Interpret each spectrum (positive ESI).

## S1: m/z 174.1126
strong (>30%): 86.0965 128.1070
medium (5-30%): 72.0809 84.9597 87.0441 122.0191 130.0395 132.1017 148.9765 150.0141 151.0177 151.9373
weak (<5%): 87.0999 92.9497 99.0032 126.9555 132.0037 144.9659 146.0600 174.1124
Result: Likely formula C8H15NO3 ([M+H]+, ion C8H16NO3+). Class: Carboxylic acids and derivatives. Confidence 0.98. RT = 2.2 min.
Structure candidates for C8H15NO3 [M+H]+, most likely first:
- N-acetyl-l-leucine, CC(=O)NC(CC(C)C)C(=O)O (0.19)
- N-Acetyl-allo-isoleucine, CCC(C)C(NC(C)=O)C(=O)O (0.12)
- N-acetyl-d-norleucine, CCCCC(NC(C)=O)C(=O)O (0.10)
- none of these (0.59)

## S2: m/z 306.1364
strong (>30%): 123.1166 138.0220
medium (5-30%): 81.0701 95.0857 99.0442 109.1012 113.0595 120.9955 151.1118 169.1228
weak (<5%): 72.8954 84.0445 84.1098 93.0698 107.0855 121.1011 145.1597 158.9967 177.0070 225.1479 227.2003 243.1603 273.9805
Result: The ion is C13H24NO5S+. Confidence 0.97. RT = 2.6 min

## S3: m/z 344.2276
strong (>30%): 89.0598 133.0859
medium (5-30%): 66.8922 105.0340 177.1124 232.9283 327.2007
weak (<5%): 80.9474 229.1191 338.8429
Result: C14H30O8, seen as [M+NH4]+; assigned to heptaethylene glycol, OCCOCCOCCOCCOCCOCCOCCO. Confidence 0.94. RT = 2.2 min.
Structure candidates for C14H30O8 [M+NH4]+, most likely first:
- heptaethylene glycol, OCCOCCOCCOCCOCCOCCOCCO (0.94)
- none of these (0.06)

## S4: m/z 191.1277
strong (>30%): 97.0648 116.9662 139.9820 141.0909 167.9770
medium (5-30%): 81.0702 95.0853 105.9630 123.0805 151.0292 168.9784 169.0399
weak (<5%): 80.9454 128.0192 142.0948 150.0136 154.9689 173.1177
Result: Likely formula C9H18O4 ([M+H]+, ion C9H19O4+). Confidence 0.95. RT = 2.2 min

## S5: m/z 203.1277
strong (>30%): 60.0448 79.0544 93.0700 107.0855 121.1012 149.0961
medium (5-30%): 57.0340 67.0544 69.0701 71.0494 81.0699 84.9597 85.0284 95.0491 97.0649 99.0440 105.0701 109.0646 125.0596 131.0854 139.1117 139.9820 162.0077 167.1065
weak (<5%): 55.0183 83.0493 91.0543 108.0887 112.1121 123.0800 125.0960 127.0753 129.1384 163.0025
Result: Likely formula C10H18O4 ([M+H]+, ion C10H19O4+). Confidence 0.90. RT = 2.6 min

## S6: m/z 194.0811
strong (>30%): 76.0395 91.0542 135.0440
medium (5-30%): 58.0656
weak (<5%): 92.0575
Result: C10H11NO3, seen as [M+H]+; assigned to Phenylacetylglycine, O=C(O)CNC(=O)Cc1ccccc1. Class: Carboxylic acids and derivatives. Confidence 0.93. RT = 2.0 min.
Structure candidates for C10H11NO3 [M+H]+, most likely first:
- Phenylacetylglycine, O=C(O)CNC(=O)Cc1ccccc1 (0.93)
- none of these (0.07)

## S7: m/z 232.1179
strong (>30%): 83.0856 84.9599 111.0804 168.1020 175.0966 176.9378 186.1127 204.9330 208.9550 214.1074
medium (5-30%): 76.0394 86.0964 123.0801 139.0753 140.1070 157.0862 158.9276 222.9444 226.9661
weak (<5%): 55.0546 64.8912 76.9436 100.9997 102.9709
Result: Tentative: Suberyl glycine (C10H17NO5, [M+H]+), O=C(O)CCCCCCC(O)=NCC(=O)O, or a close isomer. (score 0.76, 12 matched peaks). RT = 2.0 min

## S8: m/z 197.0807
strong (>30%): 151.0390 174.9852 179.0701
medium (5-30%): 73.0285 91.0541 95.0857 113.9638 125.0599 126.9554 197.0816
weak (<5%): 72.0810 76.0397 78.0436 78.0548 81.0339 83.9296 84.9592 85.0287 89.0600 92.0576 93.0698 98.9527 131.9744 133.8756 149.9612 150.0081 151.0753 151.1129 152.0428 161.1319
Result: Likely formula C10H12O4 ([M+H]+, ion C10H13O4+). Class: Organooxygen compounds. Confidence 0.94. RT = 2.1 min.
Structure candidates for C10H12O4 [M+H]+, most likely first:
- beta-Hydroxypropiovanillone, COc1cc(C(=O)CCO)ccc1O (0.19)
- none of these (0.81)

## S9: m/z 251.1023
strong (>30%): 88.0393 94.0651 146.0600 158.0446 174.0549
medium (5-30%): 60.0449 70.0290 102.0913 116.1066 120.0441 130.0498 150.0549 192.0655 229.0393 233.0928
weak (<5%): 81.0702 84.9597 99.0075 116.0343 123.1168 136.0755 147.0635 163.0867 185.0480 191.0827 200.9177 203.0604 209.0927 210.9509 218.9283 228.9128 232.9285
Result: [M+H]+ of C12H14N2O4; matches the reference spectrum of CC(=O)NC(CC(=O)c1ccccc1N)C(=O)O. Regioisomers cannot be ruled out by MS2. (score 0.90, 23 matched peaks). RT = 2.4 min

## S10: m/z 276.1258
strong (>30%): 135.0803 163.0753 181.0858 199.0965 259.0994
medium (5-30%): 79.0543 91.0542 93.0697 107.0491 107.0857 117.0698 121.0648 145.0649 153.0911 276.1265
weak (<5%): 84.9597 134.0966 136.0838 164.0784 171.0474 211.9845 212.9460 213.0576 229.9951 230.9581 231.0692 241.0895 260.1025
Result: Likely formula C12H18O4S ([M+NH4]+, ion C12H22NO4S+). Confidence 0.93. RT = 2.5 min

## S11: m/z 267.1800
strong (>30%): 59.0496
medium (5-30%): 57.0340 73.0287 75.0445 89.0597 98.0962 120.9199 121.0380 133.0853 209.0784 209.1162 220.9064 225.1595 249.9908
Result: Likely formula C12H26O6 ([M+H]+, ion C12H27O6+). Confidence 0.94. RT = 2.5 min.
Structure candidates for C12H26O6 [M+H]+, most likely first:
- CC(O)COC(CO)COC(C)COC(C)CO (in silico) (0.08)
- 3-[2,3-bis(3-hydroxypropoxy)propoxy]propan-1-ol, OCCCOCC(COCCCO)OCCCO (0.05)
- CC(O)COC(C)COC(O)C(C)OCC(C)O (0.05)
- none of these (0.82)

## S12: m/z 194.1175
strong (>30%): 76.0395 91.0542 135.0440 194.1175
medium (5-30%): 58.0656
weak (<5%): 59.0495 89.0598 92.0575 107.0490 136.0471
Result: The ion is C11H16NO2+. Confidence 1.00. RT = 2.1 min

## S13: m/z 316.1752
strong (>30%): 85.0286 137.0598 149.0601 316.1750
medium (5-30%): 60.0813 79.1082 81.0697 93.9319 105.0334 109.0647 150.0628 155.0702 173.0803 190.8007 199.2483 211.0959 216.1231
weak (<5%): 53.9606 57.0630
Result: [M+H]+ of CAR 8:2;O2, C15H25NO6 (rule-based lipid annotation). RT = 1.9 min

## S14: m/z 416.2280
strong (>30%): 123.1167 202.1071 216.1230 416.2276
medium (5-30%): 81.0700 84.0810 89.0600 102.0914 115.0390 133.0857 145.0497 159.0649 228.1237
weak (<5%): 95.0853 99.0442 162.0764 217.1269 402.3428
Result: The ion is C20H34NO8+. Confidence 0.96. RT = 2.6 min

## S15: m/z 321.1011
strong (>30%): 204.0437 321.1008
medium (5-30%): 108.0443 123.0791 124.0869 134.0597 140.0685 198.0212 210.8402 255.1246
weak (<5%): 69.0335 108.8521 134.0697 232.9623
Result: [M+H]+ of C14H16N4O3S. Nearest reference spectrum N4-Acetylsulfamethazine, CC(O)=Nc1ccc(S(=O)(=O)Nc2nc(C)cc(C)n2)cc1; the fit is partial, so an isomer is as likely. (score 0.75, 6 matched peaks). RT = 2.7 min

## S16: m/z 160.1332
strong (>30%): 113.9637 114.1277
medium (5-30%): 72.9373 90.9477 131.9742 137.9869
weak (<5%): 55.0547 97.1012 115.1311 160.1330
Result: The ion is C8H18NO2+. Confidence 1.00. RT = 2.1 min

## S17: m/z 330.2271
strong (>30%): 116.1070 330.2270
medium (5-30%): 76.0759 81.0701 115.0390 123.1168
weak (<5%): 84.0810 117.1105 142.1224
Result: Likely formula C17H31NO5 ([M+H]+, ion C17H32NO5+). Confidence 0.97. RT = 2.6 min.
Structure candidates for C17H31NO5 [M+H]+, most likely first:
- COCCN1C(C)(C)CC(OC(=O)CCCC(=O)O)CC1(C)C (in silico) (0.09)
- COCCN1C(C)(C)CC(OC(=O)CCC(=O)OC)CC1(C)C (in silico) (0.06)
- none of these (0.85)

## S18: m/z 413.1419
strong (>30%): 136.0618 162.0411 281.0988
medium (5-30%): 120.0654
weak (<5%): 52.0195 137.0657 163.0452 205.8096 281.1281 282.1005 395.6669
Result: C15H20N6O8, seen as [M+H]+. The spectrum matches N6-Threonylcarbamoyladenosine, C1(n2cnc3c(NC(=O)NC(C(=O)O)C(C)O)ncnc32)OC(CO)C(O)C1O (MSI level 2). Isomers are not excluded. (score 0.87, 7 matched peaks). RT = 2.0 min
